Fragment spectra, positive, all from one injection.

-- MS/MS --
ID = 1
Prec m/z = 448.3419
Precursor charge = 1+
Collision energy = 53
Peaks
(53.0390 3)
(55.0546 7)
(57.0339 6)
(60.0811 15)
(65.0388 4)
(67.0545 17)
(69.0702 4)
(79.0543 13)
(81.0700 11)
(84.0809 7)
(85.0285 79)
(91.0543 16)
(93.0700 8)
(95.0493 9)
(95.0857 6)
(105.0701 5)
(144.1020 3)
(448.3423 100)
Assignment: C27H45NO4, seen as [M+H]+: CAR 20:4. RT = 301 s.
Peak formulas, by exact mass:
- 448.3423 = C27H46NO4+ precursor
- 144.1020 = C7H14NO2+
- 105.0701 = C8H9+
- 95.0857 = C7H11+
- 93.0700 = C7H9+
- 91.0543 = C7H7+
- 85.0285 = C4H5O2+
- 84.0809 = C5H10N+
- 81.0700 = C6H9+
- 79.0543 = C6H7+
- 69.0702 = C5H9+
- 67.0545 = C5H7+
- 60.0811 = C3H10N+
- 57.0339 = C3H5O+
- 55.0546 = C4H7+

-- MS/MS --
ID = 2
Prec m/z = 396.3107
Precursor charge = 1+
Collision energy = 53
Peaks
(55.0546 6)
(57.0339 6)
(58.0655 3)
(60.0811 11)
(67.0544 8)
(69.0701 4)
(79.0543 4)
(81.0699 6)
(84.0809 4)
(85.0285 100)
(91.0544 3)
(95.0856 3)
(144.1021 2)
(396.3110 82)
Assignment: Ion formula C23H42NO4+; adduct and structure open. RT = 314 s.
Peak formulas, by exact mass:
- 396.3110 = C23H42NO4+ precursor
- 85.0285 = C4H5O2+
- 84.0809 = C5H10N+
- 81.0699 = C6H9+
- 69.0701 = C5H9+
- 67.0544 = C5H7+
- 60.0811 = C3H10N+
- 57.0339 = C3H5O+
- 55.0546 = C4H7+

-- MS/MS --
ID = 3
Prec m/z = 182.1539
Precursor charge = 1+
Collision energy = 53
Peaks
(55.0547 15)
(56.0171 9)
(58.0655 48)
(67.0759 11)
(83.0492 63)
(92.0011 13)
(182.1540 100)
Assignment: Ion formula C11H20NO+; adduct and structure open. RT = 327 s.
Ranked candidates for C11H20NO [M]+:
- CC(C)=CC(=O)C1CCC[N+]1(C)C (in silico) (0.10)
- not listed (0.90)
Peak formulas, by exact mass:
- 182.1540 = C11H20NO+ precursor
- 83.0492 = C5H7O+ loss of C6H13N
- 58.0655 = C3H8N+
- 55.0547 = C4H7+

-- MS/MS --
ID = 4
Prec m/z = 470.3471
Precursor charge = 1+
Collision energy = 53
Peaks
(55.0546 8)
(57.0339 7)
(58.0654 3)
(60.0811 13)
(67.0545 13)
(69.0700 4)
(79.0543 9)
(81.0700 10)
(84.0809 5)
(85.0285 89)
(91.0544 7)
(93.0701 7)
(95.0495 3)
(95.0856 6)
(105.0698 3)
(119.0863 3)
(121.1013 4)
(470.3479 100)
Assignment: Level 3: CAR 19:2;O2 | C26H47NO6 | [M+H]+. The places of the oxygens and of any double bond are not determined. RT = 318 s.
Peak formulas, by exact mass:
- 470.3479 = C26H48NO6+ precursor
- 121.1013 = C9H13+
- 95.0856 = C7H11+
- 93.0701 = C7H9+
- 91.0544 = C7H7+
- 85.0285 = C4H5O2+
- 84.0809 = C5H10N+
- 81.0700 = C6H9+
- 79.0543 = C6H7+
- 69.0700 = C5H9+
- 67.0545 = C5H7+
- 60.0811 = C3H10N+
- 57.0339 = C3H5O+
- 55.0546 = C4H7+

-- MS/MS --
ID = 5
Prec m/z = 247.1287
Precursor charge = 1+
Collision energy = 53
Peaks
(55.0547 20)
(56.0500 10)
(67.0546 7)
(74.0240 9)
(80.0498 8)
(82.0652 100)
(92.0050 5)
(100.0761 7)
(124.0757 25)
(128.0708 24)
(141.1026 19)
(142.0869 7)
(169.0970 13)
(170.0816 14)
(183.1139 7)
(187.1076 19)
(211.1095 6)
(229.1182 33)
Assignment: Likely formula C10H18N2O5 ([M+H]+, ion C10H19N2O5+). Likely class: Carboxylic acids and derivatives. RT = 292 s.
Ranked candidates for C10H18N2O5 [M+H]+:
- CC(=O)NCC(O)CCC(NC(C)=O)C(=O)O (in silico) (0.13)
- not listed (0.87)
Peak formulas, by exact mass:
- 229.1182 = C10H17N2O4+ loss of H2O
- 187.1076 = C8H15N2O3+ loss of C2H4O2
- 183.1139 = C9H15N2O2+ loss of CH2O2 + H2O
- 170.0816 = C8H12NO3+ loss of C2H7NO2
- 169.0970 = C8H13N2O2+ loss of C2H6O3
- 142.0869 = C7H12NO2+
- 141.1026 = C7H13N2O+
- 128.0708 = C6H10NO2+
- 124.0757 = C7H10NO+
- 100.0761 = C5H10NO+
- 82.0652 = C5H8N+
- 80.0498 = C5H6N+
- 74.0240 = C2H4NO2+
- 67.0546 = C5H7+
- 56.0500 = C3H6N+
- 55.0547 = C4H7+

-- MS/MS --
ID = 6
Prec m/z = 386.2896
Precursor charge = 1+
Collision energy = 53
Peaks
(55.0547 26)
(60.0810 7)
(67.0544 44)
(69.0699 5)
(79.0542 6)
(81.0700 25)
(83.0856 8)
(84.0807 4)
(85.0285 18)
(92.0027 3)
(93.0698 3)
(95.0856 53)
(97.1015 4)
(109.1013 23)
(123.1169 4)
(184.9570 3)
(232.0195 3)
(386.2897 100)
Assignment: Ion formula C21H40NO5+; adduct and structure open. RT = 334 s.
Peak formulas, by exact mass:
- 386.2897 = C21H40NO5+ precursor
- 123.1169 = C9H15+
- 109.1013 = C8H13+
- 97.1015 = C7H13+
- 95.0856 = C7H11+
- 93.0698 = C7H9+
- 85.0285 = C4H5O2+
- 84.0807 = C5H10N+
- 83.0856 = C6H11+
- 81.0700 = C6H9+
- 79.0542 = C6H7+
- 69.0699 = C5H9+
- 67.0544 = C5H7+
- 60.0810 = C3H10N+
- 55.0547 = C4H7+

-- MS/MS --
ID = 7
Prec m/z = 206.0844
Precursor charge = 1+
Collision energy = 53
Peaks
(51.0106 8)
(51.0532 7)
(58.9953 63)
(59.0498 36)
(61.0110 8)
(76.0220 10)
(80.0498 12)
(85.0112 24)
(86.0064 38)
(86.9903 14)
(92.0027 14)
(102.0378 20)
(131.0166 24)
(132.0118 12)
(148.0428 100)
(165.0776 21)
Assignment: Ion formula C8H16NO3S+; adduct and structure open. RT = 338 s.
Peak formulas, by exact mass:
- 148.0428 = C5H10NO2S+ loss of C3H6O
- 132.0118 = C4H6NO2S+ loss of C4H10O
- 131.0166 = C5H7O2S+ loss of C3H9NO
- 102.0378 = C4H8NS+
- 86.9903 = C3H3OS+
- 86.0064 = C3H4NS+
- 85.0112 = C4H5S+
- 80.0498 = C5H6N+
- 76.0220 = C2H6NS+
- 61.0110 = C2H5S+
- 59.0498 = C3H7O+
- 58.9953 = C2H3S+

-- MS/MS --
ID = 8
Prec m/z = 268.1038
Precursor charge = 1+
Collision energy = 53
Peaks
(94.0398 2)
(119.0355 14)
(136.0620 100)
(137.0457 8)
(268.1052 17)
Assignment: [M+H]+ of Adenosine (C10H13N5O4); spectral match. n1(C2OC(CO)C(O)C2O)cnc2c(N)ncnc21. RT = 294 s.
Peak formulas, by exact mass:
- 268.1052 = C10H14N5O4+ precursor
- 137.0457 = C5H5N4O+
- 136.0620 = C5H6N5+ protonated adenine
- 119.0355 = C5H3N4+
- 94.0398 = C4H4N3+

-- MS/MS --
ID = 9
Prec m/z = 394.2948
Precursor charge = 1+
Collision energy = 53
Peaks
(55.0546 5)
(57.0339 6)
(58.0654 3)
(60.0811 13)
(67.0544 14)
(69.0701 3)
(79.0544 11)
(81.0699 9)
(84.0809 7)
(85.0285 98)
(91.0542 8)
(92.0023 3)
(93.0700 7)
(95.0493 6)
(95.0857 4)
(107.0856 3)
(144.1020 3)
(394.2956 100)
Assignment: Ion formula C23H40NO4+; adduct and structure open. RT = 318 s.
Peak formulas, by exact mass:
- 394.2956 = C23H40NO4+ precursor
- 95.0857 = C7H11+
- 95.0493 = C6H7O+
- 93.0700 = C7H9+
- 91.0542 = C7H7+
- 85.0285 = C4H5O2+
- 84.0809 = C5H10N+
- 81.0699 = C6H9+
- 79.0544 = C6H7+
- 67.0544 = C5H7+
- 60.0811 = C3H10N+
- 57.0339 = C3H5O+
- 55.0546 = C4H7+

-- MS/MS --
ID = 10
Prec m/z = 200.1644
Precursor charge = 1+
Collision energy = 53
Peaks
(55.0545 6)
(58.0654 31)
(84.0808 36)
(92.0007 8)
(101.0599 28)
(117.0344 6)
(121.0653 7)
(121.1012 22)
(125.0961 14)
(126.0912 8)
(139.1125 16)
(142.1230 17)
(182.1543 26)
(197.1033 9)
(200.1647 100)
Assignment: Best ion formula, uncertain: C11H22NO2+. RT = 325 s.
Peak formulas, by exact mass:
- 200.1647 = C11H22NO2+ precursor
- 182.1543 = C11H20NO+ loss of H2O
- 142.1230 = C8H16NO+ loss of C3H6O
- 139.1125 = C9H15O+ loss of C2H7NO
- 126.0912 = C7H12NO+ loss of C4H10O
- 125.0961 = C8H13O+ loss of C3H9NO
- 121.1012 = C9H13+ loss of C2H9NO2
- 101.0599 = C5H9O2+ loss of C6H13N
- 84.0808 = C5H10N+
- 58.0654 = C3H8N+
- 55.0545 = C4H7+

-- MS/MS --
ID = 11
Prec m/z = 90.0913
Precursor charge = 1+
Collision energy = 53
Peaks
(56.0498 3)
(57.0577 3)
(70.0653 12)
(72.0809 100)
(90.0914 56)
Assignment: Ion formula C4H12NO+; adduct and structure open. Possibly formed in the source. RT = 324 s.
Peak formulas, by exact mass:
- 90.0914 = C4H12NO+ precursor
- 72.0809 = C4H10N+ loss of H2O

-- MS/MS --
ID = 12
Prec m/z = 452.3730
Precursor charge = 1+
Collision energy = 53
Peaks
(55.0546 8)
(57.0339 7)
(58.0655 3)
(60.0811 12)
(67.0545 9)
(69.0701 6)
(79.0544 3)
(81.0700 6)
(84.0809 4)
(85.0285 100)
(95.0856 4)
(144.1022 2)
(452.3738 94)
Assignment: Ion formula C27H50NO4+; adduct and structure open. RT = 305 s.
Peak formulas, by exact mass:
- 452.3738 = C27H50NO4+ precursor
- 85.0285 = C4H5O2+
- 84.0809 = C5H10N+
- 81.0700 = C6H9+
- 69.0701 = C5H9+
- 67.0545 = C5H7+
- 60.0811 = C3H10N+
- 57.0339 = C3H5O+
- 55.0546 = C4H7+

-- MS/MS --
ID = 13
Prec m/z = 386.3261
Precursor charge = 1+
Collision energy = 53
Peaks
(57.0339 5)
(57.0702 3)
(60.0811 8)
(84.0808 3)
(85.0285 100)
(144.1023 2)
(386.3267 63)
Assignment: CAR 15:0, C22H43NO4, [M+H]+; acylcarnitine by its class-specific fragments. RT = 314 s.
Peak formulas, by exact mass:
- 386.3267 = C22H44NO4+ precursor
- 85.0285 = C4H5O2+
- 60.0811 = C3H10N+
- 57.0339 = C3H5O+

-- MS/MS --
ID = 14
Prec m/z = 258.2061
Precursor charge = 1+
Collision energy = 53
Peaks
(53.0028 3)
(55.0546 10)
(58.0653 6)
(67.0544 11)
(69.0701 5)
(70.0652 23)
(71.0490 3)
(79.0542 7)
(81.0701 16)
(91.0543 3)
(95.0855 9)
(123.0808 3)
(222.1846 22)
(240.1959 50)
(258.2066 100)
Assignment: Likely formula C14H27NO3 ([M+H]+, ion C14H28NO3+). RT = 344 s.
Ranked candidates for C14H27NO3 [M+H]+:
- CC1NC(CCCCCCCC(=O)O)CCC1O (0.46)
- not listed (0.54)
Peak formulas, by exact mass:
- 258.2066 = C14H28NO3+ precursor
- 240.1959 = C14H26NO2+ loss of H2O
- 222.1846 = C14H24NO+ loss of 2 H2O
- 123.0808 = C8H11O+
- 95.0855 = C7H11+
- 91.0543 = C7H7+
- 81.0701 = C6H9+
- 79.0542 = C6H7+
- 71.0490 = C4H7O+
- 70.0652 = C4H8N+
- 69.0701 = C5H9+
- 67.0544 = C5H7+
- 58.0653 = C3H8N+
- 55.0546 = C4H7+
- 53.0028 = C3HO+

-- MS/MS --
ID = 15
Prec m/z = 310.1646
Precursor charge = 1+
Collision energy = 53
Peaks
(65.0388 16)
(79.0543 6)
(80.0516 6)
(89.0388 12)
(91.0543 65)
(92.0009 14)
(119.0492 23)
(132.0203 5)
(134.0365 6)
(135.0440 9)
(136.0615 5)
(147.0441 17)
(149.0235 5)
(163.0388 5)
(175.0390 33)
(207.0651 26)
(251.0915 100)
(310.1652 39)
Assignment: C16H24NO5, seen as [M]+. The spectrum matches Sinapine, COc1cc(C=CC(=O)OCC[N+](C)(C)C)cc(OC)c1O (MSI level 2). RT = 292 s.
Peak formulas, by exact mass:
- 310.1652 = C16H24NO5+ precursor
- 251.0915 = C13H15O5+ (*CCOC(=O)C=Cc1cc(OC)c(O)c(OC)c1)
- 207.0651 = C11H11O4+ (*C(=O)C=Cc1cc(OC)c(O)c(OC)c1)
- 163.0388 = C9H7O3+ caffeoyl acylium
- 149.0235 = C8H5O3+
- 147.0441 = C9H7O2+ coumaroyl acylium
- 135.0440 = C8H7O2+
- 119.0492 = C8H7O+
- 91.0543 = C7H7+ benzyl/tropylium
- 89.0388 = C7H5+
- 79.0543 = C6H7+
- 65.0388 = C5H5+

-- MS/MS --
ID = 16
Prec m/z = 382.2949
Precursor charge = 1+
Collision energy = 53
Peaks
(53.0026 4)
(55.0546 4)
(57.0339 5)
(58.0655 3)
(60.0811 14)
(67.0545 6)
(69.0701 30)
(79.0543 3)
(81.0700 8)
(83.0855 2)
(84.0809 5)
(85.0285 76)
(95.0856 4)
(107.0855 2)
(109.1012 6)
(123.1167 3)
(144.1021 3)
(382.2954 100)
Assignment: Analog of CAR 18:2; mass difference -42.0470, -C3H6. (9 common, 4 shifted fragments) Formula C22H39NO4, [M+H]+. Most simply C3H6 fewer (shorter chain), position undetermined. The formula is firmer than the structure. RT = 314 s.
Peak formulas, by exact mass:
- 382.2954 = C22H40NO4+ precursor
- 144.1021 = C7H14NO2+
- 123.1167 = C9H15+
- 109.1012 = C8H13+
- 95.0856 = C7H11+
- 85.0285 = C4H5O2+
- 83.0855 = C6H11+
- 81.0700 = C6H9+
- 79.0543 = C6H7+
- 69.0701 = C5H9+
- 67.0545 = C5H7+
- 60.0811 = C3H10N+
- 57.0339 = C3H5O+
- 55.0546 = C4H7+

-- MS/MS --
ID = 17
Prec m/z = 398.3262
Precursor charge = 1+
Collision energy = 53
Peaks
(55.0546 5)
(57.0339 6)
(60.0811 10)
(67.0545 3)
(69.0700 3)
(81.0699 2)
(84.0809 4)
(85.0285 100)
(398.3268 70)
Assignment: acylcarnitine; CAR 16:1; C23H43NO4; [M+H]+. RT = 311 s.
Peak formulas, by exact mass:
- 398.3268 = C23H44NO4+ precursor
- 85.0285 = C4H5O2+
- 60.0811 = C3H10N+
- 57.0339 = C3H5O+
- 55.0546 = C4H7+

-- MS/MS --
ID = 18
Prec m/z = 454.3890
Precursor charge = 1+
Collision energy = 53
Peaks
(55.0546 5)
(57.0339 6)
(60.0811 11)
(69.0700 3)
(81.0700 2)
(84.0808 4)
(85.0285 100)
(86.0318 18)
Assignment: Ion formula C27H52NO4+; adduct and structure open. RT = 301 s.
Peak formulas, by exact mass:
- 85.0285 = C4H5O2+
- 84.0808 = C5H10N+
- 60.0811 = C3H10N+
- 57.0339 = C3H5O+
- 55.0546 = C4H7+

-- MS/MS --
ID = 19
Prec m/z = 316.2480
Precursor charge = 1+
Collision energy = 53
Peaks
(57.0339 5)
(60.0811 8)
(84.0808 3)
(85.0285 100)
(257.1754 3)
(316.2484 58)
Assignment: Lipid CAR 10:0 (C17H33NO4, [M+H]+), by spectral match. Branching and the place of the chain on the backbone are not determined. RT = 331 s.
Peak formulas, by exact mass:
- 316.2484 = C17H34NO4+ precursor
- 85.0285 = C4H5O2+
- 84.0808 = C5H10N+
- 60.0811 = C3H10N+
- 57.0339 = C3H5O+

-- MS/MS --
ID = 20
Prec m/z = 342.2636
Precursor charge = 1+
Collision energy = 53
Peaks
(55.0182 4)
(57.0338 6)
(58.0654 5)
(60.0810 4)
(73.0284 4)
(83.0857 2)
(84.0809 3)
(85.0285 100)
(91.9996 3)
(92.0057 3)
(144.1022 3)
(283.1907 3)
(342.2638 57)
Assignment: Level 3: CAR 12:1 | C19H35NO4 | [M+H]+. Double-bond position and branching are not determined. RT = 308 s.
Peak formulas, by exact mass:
- 342.2638 = C19H36NO4+ precursor
- 85.0285 = C4H5O2+
- 73.0284 = C3H5O2+
- 60.0810 = C3H10N+
- 58.0654 = C3H8N+
- 57.0338 = C3H5O+

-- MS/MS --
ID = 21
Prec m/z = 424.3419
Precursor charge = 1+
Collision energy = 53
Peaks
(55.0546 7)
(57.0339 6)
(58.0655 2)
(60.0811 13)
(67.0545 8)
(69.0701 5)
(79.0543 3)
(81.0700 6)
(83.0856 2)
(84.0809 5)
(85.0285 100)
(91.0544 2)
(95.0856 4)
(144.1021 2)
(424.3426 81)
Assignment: Ion formula C25H46NO4+; adduct and structure open. RT = 308 s.
Peak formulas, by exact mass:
- 424.3426 = C25H46NO4+ precursor
- 85.0285 = C4H5O2+
- 84.0809 = C5H10N+
- 81.0700 = C6H9+
- 69.0701 = C5H9+
- 67.0545 = C5H7+
- 60.0811 = C3H10N+
- 57.0339 = C3H5O+
- 55.0546 = C4H7+

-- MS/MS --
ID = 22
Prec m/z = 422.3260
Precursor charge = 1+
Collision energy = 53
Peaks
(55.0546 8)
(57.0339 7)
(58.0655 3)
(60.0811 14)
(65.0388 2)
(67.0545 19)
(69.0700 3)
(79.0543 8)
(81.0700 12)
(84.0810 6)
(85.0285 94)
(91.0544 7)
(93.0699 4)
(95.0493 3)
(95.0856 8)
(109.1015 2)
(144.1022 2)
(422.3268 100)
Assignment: Ion formula C25H44NO4+; adduct and structure open. RT = 311 s.
Peak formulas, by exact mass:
- 422.3268 = C25H44NO4+ precursor
- 95.0856 = C7H11+
- 93.0699 = C7H9+
- 91.0544 = C7H7+
- 85.0285 = C4H5O2+
- 84.0810 = C5H10N+
- 81.0700 = C6H9+
- 79.0543 = C6H7+
- 67.0545 = C5H7+
- 60.0811 = C3H10N+
- 57.0339 = C3H5O+
- 55.0546 = C4H7+

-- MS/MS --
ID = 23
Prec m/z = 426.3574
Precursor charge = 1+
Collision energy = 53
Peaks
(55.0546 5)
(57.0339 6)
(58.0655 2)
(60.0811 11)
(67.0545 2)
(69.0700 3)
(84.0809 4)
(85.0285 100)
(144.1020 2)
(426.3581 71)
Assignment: Ion formula C25H48NO4+; adduct and structure open. Likely class: Fatty Acyls. RT = 304 s.
Peak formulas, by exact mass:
- 426.3581 = C25H48NO4+ precursor
- 85.0285 = C4H5O2+
- 60.0811 = C3H10N+
- 57.0339 = C3H5O+
- 55.0546 = C4H7+

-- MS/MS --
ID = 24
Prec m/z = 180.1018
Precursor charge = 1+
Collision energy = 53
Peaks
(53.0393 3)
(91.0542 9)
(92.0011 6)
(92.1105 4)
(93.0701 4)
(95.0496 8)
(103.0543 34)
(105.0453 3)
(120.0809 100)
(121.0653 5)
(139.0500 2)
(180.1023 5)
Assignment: Likely formula C10H13NO2 ([M+H]+, ion C10H14NO2+). RT = 324 s.
Ranked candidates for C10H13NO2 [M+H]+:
- Methyl l-phenylalaninate, COC(=O)C(N)Cc1ccccc1 (0.38)
- not listed (0.62)
Peak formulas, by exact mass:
- 180.1023 = C10H14NO2+ precursor
- 121.0653 = C8H9O+ loss of C2H5NO
- 120.0809 = C8H10N+ loss of C2H4O2
- 103.0543 = C8H7+ loss of C2H7NO2
- 95.0496 = C6H7O+ loss of C4H7NO
- 93.0701 = C7H9+ loss of C3H5NO2
- 91.0542 = C7H7+ loss of C3H7NO2

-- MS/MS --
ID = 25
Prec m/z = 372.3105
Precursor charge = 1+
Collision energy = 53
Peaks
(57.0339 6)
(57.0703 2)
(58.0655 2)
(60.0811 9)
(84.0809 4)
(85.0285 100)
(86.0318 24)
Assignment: C21H41NO4, seen as [M+H]+: CAR 14:0. RT = 317 s.
Peak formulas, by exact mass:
- 85.0285 = C4H5O2+
- 60.0811 = C3H10N+
- 58.0655 = C3H8N+
- 57.0703 = C4H9+
- 57.0339 = C3H5O+

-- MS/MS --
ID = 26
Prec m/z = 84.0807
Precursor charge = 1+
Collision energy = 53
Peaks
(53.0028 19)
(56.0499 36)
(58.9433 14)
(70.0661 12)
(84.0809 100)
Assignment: Ion formula C5H10N+; adduct and structure open. RT = 337 s.
Ranked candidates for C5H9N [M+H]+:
- N-ethylcyclopropen-1-amine, CCNC1=CC1 (0.05)
- 5-methyl-5-azabicyclo[2.1.0]pentane, CN1C2CCC21 (0.03)
- 4-ethyl-1,2-dihydroazete, CCC1=CCN1 (0.03)
- not listed (0.89)
Peak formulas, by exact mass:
- 84.0809 = C5H10N+ precursor
- 70.0661 = C4H8N+ loss of CH2
- 56.0499 = C3H6N+ loss of C2H4

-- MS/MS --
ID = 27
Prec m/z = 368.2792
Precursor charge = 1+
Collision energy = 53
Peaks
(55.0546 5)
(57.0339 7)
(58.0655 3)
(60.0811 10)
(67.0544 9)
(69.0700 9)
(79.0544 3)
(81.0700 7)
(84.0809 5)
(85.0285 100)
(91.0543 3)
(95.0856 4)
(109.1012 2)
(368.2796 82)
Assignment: Level 3: CAR 14:2 | C21H37NO4 | [M+H]+. RT = 317 s.
Peak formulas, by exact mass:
- 368.2796 = C21H38NO4+ precursor
- 95.0856 = C7H11+
- 85.0285 = C4H5O2+
- 84.0809 = C5H10N+
- 81.0700 = C6H9+
- 69.0700 = C5H9+
- 67.0544 = C5H7+
- 60.0811 = C3H10N+
- 57.0339 = C3H5O+
- 55.0546 = C4H7+

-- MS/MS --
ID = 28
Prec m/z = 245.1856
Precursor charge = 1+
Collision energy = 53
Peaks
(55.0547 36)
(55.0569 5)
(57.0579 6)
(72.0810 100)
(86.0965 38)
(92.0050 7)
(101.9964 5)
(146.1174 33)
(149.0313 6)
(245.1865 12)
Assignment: Likely formula C12H24N2O3 ([M+H]+, ion C12H25N2O3+). Likely class: Carboxylic acids and derivatives. RT = 334 s.
Peak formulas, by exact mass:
- 245.1865 = C12H25N2O3+ precursor
- 146.1174 = C7H16NO2+ loss of C5H9NO
- 86.0965 = C5H12N+
- 72.0810 = C4H10N+
- 55.0547 = C4H7+

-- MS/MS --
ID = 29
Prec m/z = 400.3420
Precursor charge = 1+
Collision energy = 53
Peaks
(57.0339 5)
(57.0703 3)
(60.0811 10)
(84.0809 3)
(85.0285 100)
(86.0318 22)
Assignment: Ion formula C23H46NO4+; adduct and structure open. RT = 311 s.
Peak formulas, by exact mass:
- 85.0285 = C4H5O2+
- 60.0811 = C3H10N+
- 57.0339 = C3H5O+

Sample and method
Organism or sample type: Mus musculus
Mass spectrometer: Thermo Q Exactive Orbitrap
Material: duodenum intestinal content
Treatment: vehicle (saline)
Time: 4 h after injection
Run details: sample source: Intestinal content; chromatography: HILIC; Merck SeQuant ZIC-HILIC (150 x 2.1 mm, 5 µm); treatment group: Vehicle
Data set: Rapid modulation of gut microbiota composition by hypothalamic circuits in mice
